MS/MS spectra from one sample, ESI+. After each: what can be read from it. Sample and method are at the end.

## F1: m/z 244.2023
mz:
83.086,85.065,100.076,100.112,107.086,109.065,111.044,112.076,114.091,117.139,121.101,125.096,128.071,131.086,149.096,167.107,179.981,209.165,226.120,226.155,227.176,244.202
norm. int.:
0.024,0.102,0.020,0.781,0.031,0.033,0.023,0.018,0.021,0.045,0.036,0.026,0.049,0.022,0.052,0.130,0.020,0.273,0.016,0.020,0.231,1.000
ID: Ion C12H26N3O2+, likely [M+H]+ of C12H25N3O2; structure open. tR 0.7 min.
Structure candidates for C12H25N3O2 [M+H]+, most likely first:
  N'-(6-aminohexyl)hexanediamide, NCCCCCCNC(=O)CCCCC(N)=O 0.52
  other 0.48
Annotated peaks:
  m/z 244.202 C12H26N3O2+ (precursor)
  m/z 227.176 C12H23N2O2+
  m/z 209.165 C12H21N2O+
  m/z 128.071 C6H10NO2+
  m/z 121.101 C9H13+
  m/z 117.139 C6H17N2+
  m/z 109.065 C7H9O+
  m/z 100.112 C6H14N+
  m/z 85.065 C5H9O+

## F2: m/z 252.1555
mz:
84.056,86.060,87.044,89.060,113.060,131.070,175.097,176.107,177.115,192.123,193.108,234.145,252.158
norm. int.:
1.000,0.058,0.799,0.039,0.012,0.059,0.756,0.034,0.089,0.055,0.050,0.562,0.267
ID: Level 4: C9H21N3O5 | [M+H]+. tR 1.0 min.
Annotated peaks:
  m/z 252.158 C9H22N3O5+ (precursor)
  m/z 234.145 C9H20N3O4+
  m/z 193.108 C8H17O5+
  m/z 192.123 C8H18NO4+
  m/z 175.097 C8H15O4+
  m/z 131.070 C6H11O3+
  m/z 87.044 C4H7O2+
  m/z 84.056 C3H6N3+

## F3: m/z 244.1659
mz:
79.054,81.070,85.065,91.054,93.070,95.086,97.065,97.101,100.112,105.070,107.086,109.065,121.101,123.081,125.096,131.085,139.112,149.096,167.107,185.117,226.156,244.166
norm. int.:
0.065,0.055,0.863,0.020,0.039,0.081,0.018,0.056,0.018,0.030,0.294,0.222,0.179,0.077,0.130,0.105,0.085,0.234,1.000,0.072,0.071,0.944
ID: Ion formula probably C11H22N3O3+. tR 1.0 min.
Annotated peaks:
  m/z 244.166 C11H22N3O3+ (precursor)
  m/z 226.156 C11H20N3O2+
  m/z 185.117 C10H17O3+
  m/z 167.107 C10H15O2+
  m/z 149.096 C10H13O+
  m/z 139.112 C9H15O+
  m/z 131.085 C10H11+
  m/z 125.096 C8H13O+
  m/z 123.081 C8H11O+
  m/z 121.101 C9H13+
  m/z 109.065 C7H9O+
  m/z 107.086 C8H11+
  m/z 97.101 C7H13+
  m/z 95.086 C7H11+
  m/z 85.065 C5H9O+
  m/z 81.070 C6H9+
  m/z 79.054 C6H7+

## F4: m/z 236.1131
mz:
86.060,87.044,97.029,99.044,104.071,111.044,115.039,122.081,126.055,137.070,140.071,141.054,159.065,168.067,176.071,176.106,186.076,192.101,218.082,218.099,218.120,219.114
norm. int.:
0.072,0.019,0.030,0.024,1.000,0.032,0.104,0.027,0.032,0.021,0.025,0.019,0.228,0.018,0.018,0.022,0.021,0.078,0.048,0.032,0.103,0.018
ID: Ion C9H18NO6+, likely [M+H]+ of C9H17NO6; structure open. tR 1.0 min.
Annotated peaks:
  m/z 159.065 C7H11O4+
  m/z 115.039 C5H7O3+
  m/z 104.071 C4H10NO2+
  m/z 86.060 C4H8NO+

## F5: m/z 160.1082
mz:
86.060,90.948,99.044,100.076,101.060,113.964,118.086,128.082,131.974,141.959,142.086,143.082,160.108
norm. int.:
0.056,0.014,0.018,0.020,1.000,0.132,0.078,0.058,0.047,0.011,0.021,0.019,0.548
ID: Ion C6H14N3O2+, likely [M+H]+ of C6H13N3O2; structure open. Likely class: Carboxylic acids and derivatives. tR 1.0 min.
Structure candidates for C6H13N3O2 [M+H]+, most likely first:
  Guanidinobutyric acid methyl ester, COC(=O)CCCNC(=N)N 0.38
  delta-guanidinovaleric acid, N=C(N)NCCCCC(=O)O 0.07
  other 0.55
Annotated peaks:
  m/z 160.108 C6H14N3O2+ (precursor)
  m/z 128.082 C5H10N3O+
  m/z 118.086 C5H12NO2+
  m/z 101.060 C5H9O2+
  m/z 86.060 C4H8NO+

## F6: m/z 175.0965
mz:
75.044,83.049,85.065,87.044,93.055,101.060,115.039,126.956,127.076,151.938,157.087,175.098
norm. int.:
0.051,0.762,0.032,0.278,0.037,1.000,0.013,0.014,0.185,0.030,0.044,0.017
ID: Ion C8H15O4+, likely [M+H]+ of C8H14O4; structure open. tR 2.1 min.
Annotated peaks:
  m/z 175.098 C8H15O4+ (precursor)
  m/z 157.087 C8H13O3+
  m/z 127.076 C7H11O2+
  m/z 101.060 C5H9O2+
  m/z 87.044 C4H7O2+
  m/z 83.049 C5H7O+
  m/z 75.044 C3H7O2+

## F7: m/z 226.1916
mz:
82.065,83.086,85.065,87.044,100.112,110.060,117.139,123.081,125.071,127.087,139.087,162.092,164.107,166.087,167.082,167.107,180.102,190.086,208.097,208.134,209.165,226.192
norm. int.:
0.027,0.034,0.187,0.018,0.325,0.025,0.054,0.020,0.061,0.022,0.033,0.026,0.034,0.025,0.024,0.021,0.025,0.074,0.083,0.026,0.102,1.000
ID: Ion C12H24N3O+, likely [M+H]+ of C12H23N3O; structure open. tR 2.2 min.
Annotated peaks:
  m/z 226.192 C12H24N3O+ (precursor)
  m/z 209.165 C12H21N2O+
  m/z 139.087 C7H11N2O+
  m/z 127.087 C6H11N2O+
  m/z 125.071 C6H9N2O+
  m/z 123.081 C8H11O+
  m/z 117.139 C6H17N2+
  m/z 110.060 C6H8NO+
  m/z 100.112 C6H14N+
  m/z 85.065 C5H9O+
  m/z 83.086 C6H11+
  m/z 82.065 C5H8N+

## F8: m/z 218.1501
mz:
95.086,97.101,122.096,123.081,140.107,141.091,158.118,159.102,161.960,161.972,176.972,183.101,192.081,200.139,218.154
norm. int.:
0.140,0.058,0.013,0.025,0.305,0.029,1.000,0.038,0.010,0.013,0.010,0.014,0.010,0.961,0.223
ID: The ion is C9H20N3O3+. tR 2.7 min.
Annotated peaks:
  m/z 200.139 C9H18N3O2+
  m/z 158.118 C8H16NO2+
  m/z 140.107 C8H14NO+
  m/z 97.101 C7H13+
  m/z 95.086 C7H11+

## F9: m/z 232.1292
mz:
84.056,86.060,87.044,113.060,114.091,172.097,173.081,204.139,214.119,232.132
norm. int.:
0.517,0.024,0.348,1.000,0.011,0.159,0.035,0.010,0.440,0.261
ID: Ion formula probably C9H18N3O4+. tR 2.8 min.
Annotated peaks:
  m/z 214.119 C9H16N3O3+
  m/z 172.097 C8H14NO3+
  m/z 113.060 C6H9O2+
  m/z 87.044 C4H7O2+
  m/z 84.056 C3H6N3+

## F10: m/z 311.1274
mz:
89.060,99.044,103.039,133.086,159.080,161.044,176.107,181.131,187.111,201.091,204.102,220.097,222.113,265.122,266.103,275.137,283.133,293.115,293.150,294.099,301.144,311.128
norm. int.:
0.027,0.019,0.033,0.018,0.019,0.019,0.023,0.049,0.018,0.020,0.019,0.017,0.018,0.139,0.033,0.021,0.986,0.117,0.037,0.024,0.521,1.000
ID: The ion is C19H19O4+. tR 3.0 min.
Annotated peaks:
  m/z 311.128 C19H19O4+ (precursor)
  m/z 283.133 C18H19O3+
  m/z 265.122 C18H17O2+

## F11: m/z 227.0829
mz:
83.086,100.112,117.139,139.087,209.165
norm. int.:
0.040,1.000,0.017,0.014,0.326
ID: Unknown. tR 3.0 min.

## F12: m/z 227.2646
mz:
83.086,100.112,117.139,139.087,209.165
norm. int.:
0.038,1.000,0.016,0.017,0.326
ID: No confident match or formula. tR 3.0 min.

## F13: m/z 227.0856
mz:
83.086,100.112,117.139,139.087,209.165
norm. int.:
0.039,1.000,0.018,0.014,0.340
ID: Unassigned. tR 3.0 min.

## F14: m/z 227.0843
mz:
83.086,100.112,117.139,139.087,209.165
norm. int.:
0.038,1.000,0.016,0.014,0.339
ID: Unassigned. tR 3.1 min.

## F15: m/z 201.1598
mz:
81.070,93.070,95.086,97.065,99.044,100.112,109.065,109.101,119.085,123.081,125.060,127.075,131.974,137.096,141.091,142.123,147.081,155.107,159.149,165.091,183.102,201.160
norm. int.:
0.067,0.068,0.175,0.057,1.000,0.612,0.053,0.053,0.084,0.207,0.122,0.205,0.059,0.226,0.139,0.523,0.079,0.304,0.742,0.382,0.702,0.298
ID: Ion C10H21N2O2+, likely [M+H]+ of C10H20N2O2; structure open. tR 3.2 min.
Annotated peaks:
  m/z 201.160 C10H21N2O2+ (precursor)
  m/z 159.149 C8H19N2O+
  m/z 155.107 C9H15O2+
  m/z 142.123 C8H16NO+
  m/z 141.091 C8H13O2+
  m/z 137.096 C9H13O+
  m/z 127.075 C7H11O2+
  m/z 123.081 C8H11O+
  m/z 119.085 C9H11+
  m/z 109.101 C8H13+
  m/z 109.065 C7H9O+
  m/z 100.112 C6H14N+
  m/z 99.044 C5H7O2+
  m/z 97.065 C6H9O+
  m/z 95.086 C7H11+
  m/z 93.070 C7H9+
  m/z 81.070 C6H9+

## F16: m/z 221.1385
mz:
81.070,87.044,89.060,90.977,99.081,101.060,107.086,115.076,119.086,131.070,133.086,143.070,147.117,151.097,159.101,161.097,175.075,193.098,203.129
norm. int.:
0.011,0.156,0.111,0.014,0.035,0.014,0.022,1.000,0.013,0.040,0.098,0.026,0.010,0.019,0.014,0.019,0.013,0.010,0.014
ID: Ion C10H21O5+, likely [M+H]+ of C10H20O5; structure open. Likely class: Organooxygen compounds. tR 3.3 min.
Structure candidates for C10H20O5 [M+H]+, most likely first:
  4-[2-[2-(2-hydroxyethoxy)ethoxy]ethoxy]butan-2-one, CC(=O)CCOCCOCCOCCO 0.46
  2-[2-[2-(2-ethenoxyethoxy)ethoxy]ethoxy]ethanol, C=COCCOCCOCCOCCO 0.09
  other 0.45
Annotated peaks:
  m/z 133.086 C6H13O3+
  m/z 131.070 C6H11O3+
  m/z 115.076 C6H11O2+
  m/z 89.060 C4H9O2+
  m/z 87.044 C4H7O2+

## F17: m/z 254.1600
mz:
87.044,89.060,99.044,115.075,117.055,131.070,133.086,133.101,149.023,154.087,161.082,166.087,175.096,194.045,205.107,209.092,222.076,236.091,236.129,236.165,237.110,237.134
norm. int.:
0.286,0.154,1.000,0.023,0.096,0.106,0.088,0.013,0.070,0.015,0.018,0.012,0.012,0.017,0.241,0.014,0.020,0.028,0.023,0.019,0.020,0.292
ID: The ion is C10H24NO6+. tR 3.5 min.
Annotated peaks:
  m/z 237.134 C10H21O6+
  m/z 205.107 C9H17O5+
  m/z 133.086 C6H13O3+
  m/z 131.070 C6H11O3+
  m/z 117.055 C5H9O3+
  m/z 99.044 C5H7O2+
  m/z 89.060 C4H9O2+
  m/z 87.044 C4H7O2+

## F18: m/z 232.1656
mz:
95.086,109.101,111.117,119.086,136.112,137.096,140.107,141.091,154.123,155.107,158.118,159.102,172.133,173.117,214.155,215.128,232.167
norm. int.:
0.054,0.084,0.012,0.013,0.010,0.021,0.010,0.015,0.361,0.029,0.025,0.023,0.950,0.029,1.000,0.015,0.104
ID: Ion C10H22N3O3+, likely [M+H]+ of C10H21N3O3; structure open. tR 3.6 min.
Annotated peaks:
  m/z 232.167 C10H22N3O3+ (precursor)
  m/z 214.155 C10H20N3O2+
  m/z 172.133 C9H18NO2+
  m/z 154.123 C9H16NO+
  m/z 109.101 C8H13+
  m/z 95.086 C7H11+

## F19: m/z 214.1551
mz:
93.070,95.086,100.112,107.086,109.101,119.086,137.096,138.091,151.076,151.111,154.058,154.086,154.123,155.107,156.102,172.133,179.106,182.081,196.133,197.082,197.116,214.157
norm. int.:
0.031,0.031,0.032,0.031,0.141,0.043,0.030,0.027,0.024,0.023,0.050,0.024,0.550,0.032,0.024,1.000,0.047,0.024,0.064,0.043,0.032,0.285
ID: The ion is C10H20N3O2+. tR 3.6 min.
Annotated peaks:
  m/z 214.157 C10H20N3O2+ (precursor)
  m/z 172.133 C9H18NO2+
  m/z 154.123 C9H16NO+
  m/z 119.086 C9H11+
  m/z 109.101 C8H13+

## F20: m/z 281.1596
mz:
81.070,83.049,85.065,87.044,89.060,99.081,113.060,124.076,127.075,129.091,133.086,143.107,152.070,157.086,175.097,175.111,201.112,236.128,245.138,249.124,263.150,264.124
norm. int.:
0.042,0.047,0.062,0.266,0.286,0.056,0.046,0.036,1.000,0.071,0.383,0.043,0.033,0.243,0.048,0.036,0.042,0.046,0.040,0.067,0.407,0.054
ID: Ion C12H25O7+, likely [M+H]+ of C12H24O7; structure open. tR 3.8 min.
Annotated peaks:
  m/z 263.150 C12H23O6+
  m/z 245.138 C12H21O5+
  m/z 201.112 C10H17O4+
  m/z 175.097 C8H15O4+
  m/z 143.107 C8H15O2+
  m/z 133.086 C6H13O3+
  m/z 129.091 C7H13O2+
  m/z 127.075 C7H11O2+
  m/z 113.060 C6H9O2+
  m/z 99.081 C6H11O+
  m/z 89.060 C4H9O2+
  m/z 87.044 C4H7O2+
  m/z 85.065 C5H9O+
  m/z 83.049 C5H7O+
  m/z 81.070 C6H9+

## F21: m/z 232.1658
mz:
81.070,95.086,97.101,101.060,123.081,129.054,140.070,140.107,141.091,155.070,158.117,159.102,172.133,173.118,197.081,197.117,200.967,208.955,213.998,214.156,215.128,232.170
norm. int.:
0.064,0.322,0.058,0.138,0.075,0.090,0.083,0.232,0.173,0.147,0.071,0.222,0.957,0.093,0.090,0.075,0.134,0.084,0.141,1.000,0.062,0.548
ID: No confident match or formula. tR 3.9 min.

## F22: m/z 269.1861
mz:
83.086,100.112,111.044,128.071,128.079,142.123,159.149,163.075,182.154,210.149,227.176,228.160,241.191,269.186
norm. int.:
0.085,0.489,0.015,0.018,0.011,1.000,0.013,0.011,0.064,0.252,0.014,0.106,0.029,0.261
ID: Ion formula probably C14H25N2O3+. tR 4.0 min.
Annotated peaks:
  m/z 269.186 C14H25N2O3+ (precursor)
  m/z 228.160 C12H22NO3+
  m/z 210.149 C12H20NO2+
  m/z 182.154 C11H20NO+
  m/z 142.123 C8H16NO+
  m/z 100.112 C6H14N+
  m/z 83.086 C6H11+

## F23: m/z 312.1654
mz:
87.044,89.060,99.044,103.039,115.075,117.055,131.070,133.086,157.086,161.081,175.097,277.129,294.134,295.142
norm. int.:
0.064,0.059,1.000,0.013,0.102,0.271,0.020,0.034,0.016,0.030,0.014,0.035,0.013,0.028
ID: Ion C12H26NO8+, likely [M+NH4]+ of C12H22O8; structure open. tR 4.0 min.
Structure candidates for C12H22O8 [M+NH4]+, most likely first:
  O=C(O)CCOCCOCCOCCOCCC(=O)O 0.27
  other 0.73
Annotated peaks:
  m/z 117.055 C5H9O3+
  m/z 115.075 C6H11O2+
  m/z 99.044 C5H7O2+
  m/z 89.060 C4H9O2+
  m/z 87.044 C4H7O2+

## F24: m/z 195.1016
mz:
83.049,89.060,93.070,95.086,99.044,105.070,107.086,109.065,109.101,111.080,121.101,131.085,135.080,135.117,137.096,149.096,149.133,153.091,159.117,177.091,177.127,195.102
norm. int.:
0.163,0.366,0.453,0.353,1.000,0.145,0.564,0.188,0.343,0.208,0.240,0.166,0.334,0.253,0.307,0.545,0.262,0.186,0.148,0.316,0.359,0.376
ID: The ion is C11H15O3+. Possibly formed in the source. tR 4.3 min.
Annotated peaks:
  m/z 195.102 C11H15O3+ (precursor)
  m/z 177.091 C11H13O2+
  m/z 153.091 C9H13O2+
  m/z 149.096 C10H13O+
  m/z 137.096 C9H13O+
  m/z 135.080 C9H11O+
  m/z 131.085 C10H11+
  m/z 121.101 C9H13+
  m/z 111.080 C7H11O+
  m/z 109.101 C8H13+
  m/z 109.065 C7H9O+
  m/z 107.086 C8H11+
  m/z 105.070 C8H9+
  m/z 99.044 C5H7O2+
  m/z 95.086 C7H11+
  m/z 93.070 C7H9+
  m/z 83.049 C5H7O+

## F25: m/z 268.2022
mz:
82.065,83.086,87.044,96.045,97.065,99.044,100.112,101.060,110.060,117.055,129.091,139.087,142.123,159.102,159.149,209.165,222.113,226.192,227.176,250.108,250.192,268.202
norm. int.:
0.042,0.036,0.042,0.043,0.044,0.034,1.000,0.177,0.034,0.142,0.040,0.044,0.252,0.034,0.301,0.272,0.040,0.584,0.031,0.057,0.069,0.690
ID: Ion C14H26N3O2+, likely [M+H]+ of C14H25N3O2; structure open. tR 4.3 min.
Annotated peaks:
  m/z 268.202 C14H26N3O2+ (precursor)
  m/z 250.192 C14H24N3O+
  m/z 226.192 C12H24N3O+
  m/z 209.165 C12H21N2O+
  m/z 159.149 C8H19N2O+
  m/z 142.123 C8H16NO+
  m/z 139.087 C7H11N2O+
  m/z 129.091 C7H13O2+
  m/z 101.060 C5H9O2+
  m/z 100.112 C6H14N+
  m/z 97.065 C6H9O+
  m/z 96.045 C5H6NO+
  m/z 87.044 C4H7O2+
  m/z 82.065 C5H8N+

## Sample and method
Source given for the study: environmental samples
Mass spectrometer: Q Exactive
Study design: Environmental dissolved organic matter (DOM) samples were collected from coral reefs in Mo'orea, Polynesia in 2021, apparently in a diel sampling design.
Material: reef water dissolved organic matter
Setting: coral reef
Dataset: Moorea2021 Diel PearlJam Recharge
Repository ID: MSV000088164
